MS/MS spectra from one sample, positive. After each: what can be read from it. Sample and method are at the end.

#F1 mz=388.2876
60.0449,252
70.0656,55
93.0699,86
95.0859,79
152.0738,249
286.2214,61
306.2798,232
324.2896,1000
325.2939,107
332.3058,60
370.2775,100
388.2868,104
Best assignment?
Level 4: C21H41NO3S | [M+H]+. tR 370 s.
Annotated peaks: 60.0449 = C2H6NO+; 70.0656 = C4H8N+; 93.0699 = C7H9+; 95.0859 = C7H11+; 152.0738 = C5H14NO2S+; 306.2798 = C20H36NO+; 324.2896 = C20H38NO2+; 370.2775 = C21H40NO2S+; 388.2868 = C21H42NO3S+ precursor

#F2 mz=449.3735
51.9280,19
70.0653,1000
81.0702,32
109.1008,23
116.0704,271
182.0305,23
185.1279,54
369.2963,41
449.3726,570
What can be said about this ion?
Tentative composition C27H49N2O3+. tR 440 s.
Annotated peaks: 70.0653 = C4H8N+; 116.0704 = C5H10NO2+; 185.1279 = C9H17N2O2+; 449.3726 = C27H49N2O3+ precursor

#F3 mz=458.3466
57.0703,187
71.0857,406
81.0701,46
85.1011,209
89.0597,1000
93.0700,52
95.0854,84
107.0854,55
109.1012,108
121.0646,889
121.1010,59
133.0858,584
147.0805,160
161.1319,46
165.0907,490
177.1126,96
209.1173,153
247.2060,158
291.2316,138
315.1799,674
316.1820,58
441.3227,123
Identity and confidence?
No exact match. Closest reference: MG 18:3 ([M+NH4]+ 370.2952), shifted by +88.0524 (+C4H8O2). That gives C25H44O6 ([M+NH4]+). Treat the relationship as a lead only. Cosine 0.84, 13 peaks. tR 419 s.
Annotated peaks: 57.0703 = C4H9+; 71.0857 = C5H11+; 85.1011 = C6H13+; 93.0700 = C7H9+; 121.0646 = C8H9O+; 147.0805 = C10H11O+; 165.0907 = C10H13O2+; 209.1173 = C12H17O3+; 247.2060 = C17H27O+; 315.1799 = C16H27O6+

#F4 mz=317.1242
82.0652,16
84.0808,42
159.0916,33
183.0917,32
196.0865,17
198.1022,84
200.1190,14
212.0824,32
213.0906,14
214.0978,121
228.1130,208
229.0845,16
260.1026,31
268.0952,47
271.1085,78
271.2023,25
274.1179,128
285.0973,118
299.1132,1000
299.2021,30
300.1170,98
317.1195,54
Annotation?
Ion C15H17N4O4+, likely [M+H]+ of C15H16N4O4; structure open. tR 179 s.
Annotated peaks: 84.0808 = C5H10N+; 198.1022 = C12H12N3+; 214.0978 = C12H12N3O+; 228.1130 = C13H14N3O+; 274.1179 = C14H16N3O3+; 285.0973 = C14H13N4O3+; 299.1132 = C15H15N4O3+

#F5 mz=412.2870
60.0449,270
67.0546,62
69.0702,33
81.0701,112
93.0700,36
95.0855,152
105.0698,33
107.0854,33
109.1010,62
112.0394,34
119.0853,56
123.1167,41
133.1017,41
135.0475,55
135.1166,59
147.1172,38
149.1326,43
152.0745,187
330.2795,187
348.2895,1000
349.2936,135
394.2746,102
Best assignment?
Ion C23H42NO3S+, likely [M+H]+ of C23H41NO3S; structure open. tR 363 s.
Possible structures for C23H41NO3S [M+H]+ (probability): 0.14 CCC=CCC=CCC=CCCCCCCCC(=O)NC(CO)CCS(C)=O (in silico); 0.86 none of these
Annotated peaks: 60.0449 = C2H6NO+; 67.0546 = C5H7+; 81.0701 = C6H9+; 95.0855 = C7H11+; 109.1010 = C8H13+; 119.0853 = C9H11+; 123.1167 = C9H15+; 133.1017 = C10H13+; 135.0475 = C5H11O2S+; 135.1166 = C10H15+; 149.1326 = C11H17+; 152.0745 = C5H14NO2S+; 330.2795 = C22H36NO+; 348.2895 = C22H38NO2+

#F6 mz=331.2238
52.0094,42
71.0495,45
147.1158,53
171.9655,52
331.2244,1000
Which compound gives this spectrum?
The ion is C19H32NaO3+. This ion alone may not settle the call. tR 447 s.
Annotated peaks: 71.0495 = C4H7O+; 147.1158 = C11H15+; 331.2244 = C19H32NaO3+ precursor

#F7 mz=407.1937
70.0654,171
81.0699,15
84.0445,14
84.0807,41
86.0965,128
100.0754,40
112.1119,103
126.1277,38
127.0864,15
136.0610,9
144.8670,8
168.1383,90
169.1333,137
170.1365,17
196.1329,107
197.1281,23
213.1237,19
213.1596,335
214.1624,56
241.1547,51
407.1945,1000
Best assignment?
Ion C22H28N2NaO4+, likely [M+Na]+ of C22H28N2O4; structure open. This ion alone may not settle the call. tR 211 s.
Annotated peaks: 70.0654 = C4H8N+; 81.0699 = C6H9+; 84.0445 = C4H6NO+; 84.0807 = C5H10N+; 86.0965 = C5H12N+; 100.0754 = C5H10NO+; 112.1119 = C7H14N+; 126.1277 = C8H16N+; 127.0864 = C6H11N2O+; 168.1383 = C10H18NO+; 169.1333 = C9H17N2O+; 196.1329 = C11H18NO2+; 197.1281 = C10H17N2O2+; 213.1237 = C10H17N2O3+; 213.1596 = C11H21N2O2+; 241.1547 = C12H21N2O3+; 407.1945 = C22H28N2NaO4+ precursor

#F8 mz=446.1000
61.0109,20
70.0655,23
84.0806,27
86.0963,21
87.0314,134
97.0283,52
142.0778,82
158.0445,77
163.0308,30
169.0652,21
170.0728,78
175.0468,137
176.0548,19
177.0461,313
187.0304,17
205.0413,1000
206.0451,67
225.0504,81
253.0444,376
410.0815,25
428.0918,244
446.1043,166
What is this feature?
Ion C18H14F2N7O5+; neutral C18H13F2N7O5, RDBE 15; structure open. tR 190 s.
Annotated peaks: 97.0283 = C5H5O2+; 158.0445 = C6H8NO4+; 428.0918 = C18H12F2N7O4+; 446.1043 = C18H14F2N7O5+ precursor

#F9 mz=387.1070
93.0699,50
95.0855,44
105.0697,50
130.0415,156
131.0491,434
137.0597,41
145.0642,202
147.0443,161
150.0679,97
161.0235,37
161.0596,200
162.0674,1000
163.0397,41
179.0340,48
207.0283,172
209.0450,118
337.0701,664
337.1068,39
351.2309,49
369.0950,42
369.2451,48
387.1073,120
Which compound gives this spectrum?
Level 2: Cleomiscosin A | C20H18O8 | [M+H]+ | COc1cc(C2Oc3c(OC)cc4ccc(=O)oc4c3OC2CO)ccc1O Regioisomers cannot be ruled out by MS2. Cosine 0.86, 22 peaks. tR 235 s.
Annotated peaks: 105.0697 = C8H9+; 130.0415 = C9H6O+•; 131.0491 = C9H7O+; 137.0597 = C8H9O2+; 145.0642 = C10H9O+; 147.0443 = C9H7O2+; 161.0235 = C9H5O3+; 161.0596 = C10H9O2+; 162.0674 = C10H10O2+•; 163.0397 = C9H7O3+; 179.0340 = C9H7O4+; 207.0283 = C10H7O5+; 209.0450 = C10H9O5+; 337.0701 = C19H13O6+; 387.1073 = C20H19O8+ precursor

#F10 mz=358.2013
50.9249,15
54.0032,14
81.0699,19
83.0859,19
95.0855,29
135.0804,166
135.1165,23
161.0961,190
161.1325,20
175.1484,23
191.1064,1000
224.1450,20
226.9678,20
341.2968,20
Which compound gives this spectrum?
The ion is C21H28NO4+. tR 365 s.
Annotated peaks: 135.0804 = C9H11O+; 161.0961 = C11H13O+; 191.1064 = C12H15O2+

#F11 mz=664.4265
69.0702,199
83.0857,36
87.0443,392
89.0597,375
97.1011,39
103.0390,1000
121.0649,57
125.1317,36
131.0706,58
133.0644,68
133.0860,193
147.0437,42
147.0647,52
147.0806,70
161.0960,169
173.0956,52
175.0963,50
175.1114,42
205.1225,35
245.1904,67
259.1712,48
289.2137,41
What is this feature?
Ion C33H62NO12+, likely [M+NH4]+ of C33H58O12; structure open. tR 313 s.
Annotated peaks: 69.0702 = C5H9+; 87.0443 = C4H7O2+; 89.0597 = C4H9O2+; 103.0390 = C4H7O3+; 121.0649 = C8H9O+; 131.0706 = C6H11O3+; 133.0644 = C9H9O+; 133.0860 = C6H13O3+; 147.0437 = C9H7O2+; 147.0647 = C6H11O4+; 147.0806 = C10H11O+; 161.0960 = C11H13O+; 173.0956 = C12H13O+; 175.0963 = C8H15O4+; 175.1114 = C12H15O+; 245.1904 = C17H25O+

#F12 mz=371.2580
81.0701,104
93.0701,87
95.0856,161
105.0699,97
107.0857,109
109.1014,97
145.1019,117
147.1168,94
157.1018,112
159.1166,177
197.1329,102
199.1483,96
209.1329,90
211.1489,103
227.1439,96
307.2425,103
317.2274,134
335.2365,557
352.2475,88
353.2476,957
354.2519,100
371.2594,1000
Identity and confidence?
Level 3: related to the [M+H-H2O]+ ion of Deoxycholic acid, CC(CCC(=O)O)C1CCC2C3CCC4CC(O)CCC4(C)C3CC(O)C12C, with -H4 (-4.0313 Da). Ion formula C24H35O3+. The scaffold is a hypothesis. tR 278 s.
Annotated peaks: 81.0701 = C6H9+; 93.0701 = C7H9+; 95.0856 = C7H11+; 105.0699 = C8H9+; 107.0857 = C8H11+; 109.1014 = C8H13+; 145.1019 = C11H13+; 147.1168 = C11H15+; 157.1018 = C12H13+; 159.1166 = C12H15+; 197.1329 = C15H17+; 199.1483 = C15H19+; 211.1489 = C16H19+; 307.2425 = C23H31+; 317.2274 = C24H29+; 335.2365 = C24H31O+; 353.2476 = C24H33O2+; 371.2594 = C24H35O3+ precursor

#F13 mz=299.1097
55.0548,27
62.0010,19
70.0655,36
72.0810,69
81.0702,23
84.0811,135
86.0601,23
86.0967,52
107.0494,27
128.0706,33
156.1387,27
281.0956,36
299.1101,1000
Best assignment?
Level 4: C10H14N6O5 | [M+H]+. tR 170 s.
Annotated peaks: 55.0548 = C4H7+; 70.0655 = C4H8N+; 72.0810 = C4H10N+; 81.0702 = C6H9+; 84.0811 = C5H10N+; 86.0601 = C4H8NO+; 86.0967 = C5H12N+; 128.0706 = C6H10NO2+; 299.1101 = C10H15N6O5+ precursor

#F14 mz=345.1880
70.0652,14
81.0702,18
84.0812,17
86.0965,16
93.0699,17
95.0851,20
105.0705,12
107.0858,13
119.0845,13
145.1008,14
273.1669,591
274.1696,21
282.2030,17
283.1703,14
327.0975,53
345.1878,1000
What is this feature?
Ion C15H30NaO7+, likely [M+Na]+ of C15H30O7; structure open. tR 210 s.
Possible structures for C15H30O7 [M+Na]+ (probability): 0.22 CC(O)COC(C)COC(C)COC(C)COCCC(=O)O; 0.12 CC(O)COC(C)COC(C)COC(C)COC(C)C(=O)O (in silico); 0.07 CCCCOCCOCCOCCOCCOCCC(=O)O; 0.59 none of these
Annotated peaks: 273.1669 = C12H26NaO5+; 345.1878 = C15H30NaO7+ precursor

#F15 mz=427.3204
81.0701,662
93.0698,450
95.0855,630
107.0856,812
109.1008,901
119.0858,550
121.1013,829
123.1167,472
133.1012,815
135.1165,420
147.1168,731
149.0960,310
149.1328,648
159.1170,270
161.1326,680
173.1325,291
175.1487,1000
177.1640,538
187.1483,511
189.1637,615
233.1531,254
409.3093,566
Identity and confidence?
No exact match. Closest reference: Enoxolone, CC1(C(=O)O)CCC2(C)CCC3(C)C(=C2C1)CC(=O)C1C2(C)CCC(O)C(C)(C)C2CCC13C ([M+H]+ 471.3469), shifted by -44.0262 (-C2H4O). So [M+H]+ of C28H42O3. The scaffold is a hypothesis. tR 371 s.
Annotated peaks: 81.0701 = C6H9+; 93.0698 = C7H9+; 95.0855 = C7H11+; 107.0856 = C8H11+; 109.1008 = C8H13+; 119.0858 = C9H11+; 121.1013 = C9H13+; 123.1167 = C9H15+; 133.1012 = C10H13+; 135.1165 = C10H15+; 147.1168 = C11H15+; 149.0960 = C10H13O+; 149.1328 = C11H17+; 159.1170 = C12H15+; 161.1326 = C12H17+; 173.1325 = C13H17+; 175.1487 = C13H19+; 177.1640 = C13H21+; 187.1483 = C14H19+; 189.1637 = C14H21+; 409.3093 = C28H41O2+

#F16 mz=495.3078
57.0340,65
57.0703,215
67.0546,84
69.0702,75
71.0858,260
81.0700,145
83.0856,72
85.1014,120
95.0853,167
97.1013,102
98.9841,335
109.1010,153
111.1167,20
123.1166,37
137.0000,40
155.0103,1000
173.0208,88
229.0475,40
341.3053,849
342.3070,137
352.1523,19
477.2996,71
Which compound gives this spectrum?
The ion is C24H48O8P+. tR 434 s.
Annotated peaks: 57.0340 = C3H5O+; 57.0703 = C4H9+; 67.0546 = C5H7+; 69.0702 = C5H9+; 71.0858 = C5H11+; 81.0700 = C6H9+; 83.0856 = C6H11+; 85.1014 = C6H13+; 95.0853 = C7H11+; 97.1013 = C7H13+; 98.9841 = H4O4P+; 109.1010 = C8H13+; 155.0103 = C3H8O5P+; 173.0208 = C3H10O6P+; 229.0475 = C6H14O7P+; 341.3053 = C21H41O3+

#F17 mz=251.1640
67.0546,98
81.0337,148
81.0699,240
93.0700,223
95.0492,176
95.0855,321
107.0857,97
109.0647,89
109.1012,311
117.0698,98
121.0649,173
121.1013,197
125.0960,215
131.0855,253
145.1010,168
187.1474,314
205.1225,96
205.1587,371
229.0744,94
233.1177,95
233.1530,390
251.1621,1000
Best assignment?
Level 3: related to the [M+H-H2O]+ ion of 12,15-dihydroxy-7-methyl-8-oxabicyclo[11.3.0]hexadeca-2,10-dien-9-one, CC1CCCC=CC2CC(O)CC2C(O)C=CC(=O)O1, with -C (-12.0000 Da). That gives C15H23O3+. The scaffold is a hypothesis. tR 211 s.
Annotated peaks: 67.0546 = C5H7+; 81.0337 = C5H5O+; 81.0699 = C6H9+; 93.0700 = C7H9+; 95.0492 = C6H7O+; 95.0855 = C7H11+; 107.0857 = C8H11+; 109.0647 = C7H9O+; 109.1012 = C8H13+; 117.0698 = C9H9+; 121.0649 = C8H9O+; 121.1013 = C9H13+; 131.0855 = C10H11+; 145.1010 = C11H13+; 187.1474 = C14H19+; 205.1587 = C14H21O+; 233.1530 = C15H21O2+; 251.1621 = C15H23O3+ precursor

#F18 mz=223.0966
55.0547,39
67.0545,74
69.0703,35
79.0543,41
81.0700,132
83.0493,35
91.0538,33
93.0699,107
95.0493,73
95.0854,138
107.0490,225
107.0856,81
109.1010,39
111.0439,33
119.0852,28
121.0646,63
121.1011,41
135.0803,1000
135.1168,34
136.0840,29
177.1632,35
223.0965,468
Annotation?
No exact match. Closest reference: 1-Oxo-ibuprofen, CC(C)C(=O)c1ccc(C(C)C(=O)O)cc1 ([M+H]+ 221.1172), shifted by +1.9793 (+O -CH2). That gives C12H14O4 ([M+H]+). Treat the relationship as a lead only. tR 244 s.
Annotated peaks: 55.0547 = C4H7+; 67.0545 = C5H7+; 69.0703 = C5H9+; 79.0543 = C6H7+; 81.0700 = C6H9+; 83.0493 = C5H7O+; 91.0538 = C7H7+; 93.0699 = C7H9+; 95.0493 = C6H7O+; 95.0854 = C7H11+; 107.0490 = C7H7O+; 107.0856 = C8H11+; 109.1010 = C8H13+; 111.0439 = C6H7O2+; 119.0852 = C9H11+; 121.0646 = C8H9O+; 121.1011 = C9H13+; 135.0803 = C9H11O+; 135.1168 = C10H15+; 223.0965 = C12H15O4+ precursor

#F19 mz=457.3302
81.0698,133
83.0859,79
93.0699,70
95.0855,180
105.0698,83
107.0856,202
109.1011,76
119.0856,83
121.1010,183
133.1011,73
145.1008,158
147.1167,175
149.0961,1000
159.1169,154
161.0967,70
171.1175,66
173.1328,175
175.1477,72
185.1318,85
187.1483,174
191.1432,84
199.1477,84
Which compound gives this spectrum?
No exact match. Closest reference: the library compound, COC(=O)C1(C)CCC2(C)CCC3(C)C(=C2C1)CC(=O)C1C2(C)CCC(=O)C(C)(C)C2CCC13C ([M+H]+ 483.3469), shifted by -26.0157 (-C2H2). Ion C29H45O4+, neutral C29H44O4. The scaffold is a hypothesis. tR 292 s.
Annotated peaks: 81.0698 = C6H9+; 83.0859 = C6H11+; 93.0699 = C7H9+; 95.0855 = C7H11+; 105.0698 = C8H9+; 107.0856 = C8H11+; 109.1011 = C8H13+; 119.0856 = C9H11+; 121.1010 = C9H13+; 133.1011 = C10H13+; 145.1008 = C11H13+; 147.1167 = C11H15+; 149.0961 = C10H13O+; 159.1169 = C12H15+; 161.0967 = C11H13O+; 171.1175 = C13H15+; 173.1328 = C13H17+; 175.1477 = C13H19+; 187.1483 = C14H19+; 191.1432 = C13H19O+; 199.1477 = C15H19+

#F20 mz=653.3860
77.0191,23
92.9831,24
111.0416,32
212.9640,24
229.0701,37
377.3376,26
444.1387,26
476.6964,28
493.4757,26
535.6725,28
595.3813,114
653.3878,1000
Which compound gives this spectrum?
Ion C33H58NaO11+, likely [M+Na]+ of C33H58O11; structure open. This ion alone may not settle the call. tR 413 s.
Annotated peaks: 111.0416 = C4H8NaO2+; 229.0701 = C10H13O6+; 377.3376 = C23H46NaO2+; 653.3878 = C33H58NaO11+ precursor

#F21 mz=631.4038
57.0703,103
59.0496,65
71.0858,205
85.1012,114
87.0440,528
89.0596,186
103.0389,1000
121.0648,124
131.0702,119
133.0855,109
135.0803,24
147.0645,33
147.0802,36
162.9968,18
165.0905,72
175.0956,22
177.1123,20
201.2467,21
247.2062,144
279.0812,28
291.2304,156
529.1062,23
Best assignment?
The ion is C33H59O11+. tR 414 s.
Annotated peaks: 57.0703 = C4H9+; 59.0496 = C3H7O+; 71.0858 = C5H11+; 85.1012 = C6H13+; 87.0440 = C4H7O2+; 89.0596 = C4H9O2+; 103.0389 = C4H7O3+; 121.0648 = C8H9O+; 131.0702 = C6H11O3+; 133.0855 = C6H13O3+; 165.0905 = C10H13O2+; 247.2062 = C17H27O+

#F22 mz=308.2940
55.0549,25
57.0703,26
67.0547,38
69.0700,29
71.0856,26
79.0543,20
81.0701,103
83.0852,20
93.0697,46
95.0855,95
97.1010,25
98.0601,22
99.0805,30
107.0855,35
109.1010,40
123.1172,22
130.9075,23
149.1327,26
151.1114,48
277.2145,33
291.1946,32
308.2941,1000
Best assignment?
Tentative composition C20H38NO+. tR 374 s.
Annotated peaks: 55.0549 = C4H7+; 57.0703 = C4H9+; 67.0547 = C5H7+; 69.0700 = C5H9+; 71.0856 = C5H11+; 79.0543 = C6H7+; 81.0701 = C6H9+; 83.0852 = C6H11+; 93.0697 = C7H9+; 95.0855 = C7H11+; 97.1010 = C7H13+; 98.0601 = C5H8NO+; 99.0805 = C6H11O+; 107.0855 = C8H11+; 109.1010 = C8H13+; 123.1172 = C9H15+; 149.1327 = C11H17+; 151.1114 = C10H15O+; 308.2941 = C20H38NO+ precursor

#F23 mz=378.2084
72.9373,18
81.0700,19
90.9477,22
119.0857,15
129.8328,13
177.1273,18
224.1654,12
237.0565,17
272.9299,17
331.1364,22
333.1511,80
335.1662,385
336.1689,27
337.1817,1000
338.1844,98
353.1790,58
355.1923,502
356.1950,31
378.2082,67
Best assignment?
Unassigned. tR 420 s.

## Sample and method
Source: Mus musculus
MS platform: Q Exactive
Preparation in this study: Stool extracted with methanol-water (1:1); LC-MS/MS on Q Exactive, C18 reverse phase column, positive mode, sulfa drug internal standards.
Time: surgery
Method: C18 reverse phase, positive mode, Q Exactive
Latitude and longitude as deposited: 42.06 N, 87.67 W
Material: stool
Extract: methanol-water (1:1)
Strain: C57BL/6N
Treatment: BBS (control)
Sleep: sleep deprivation
Study: ONR Primary - Stool
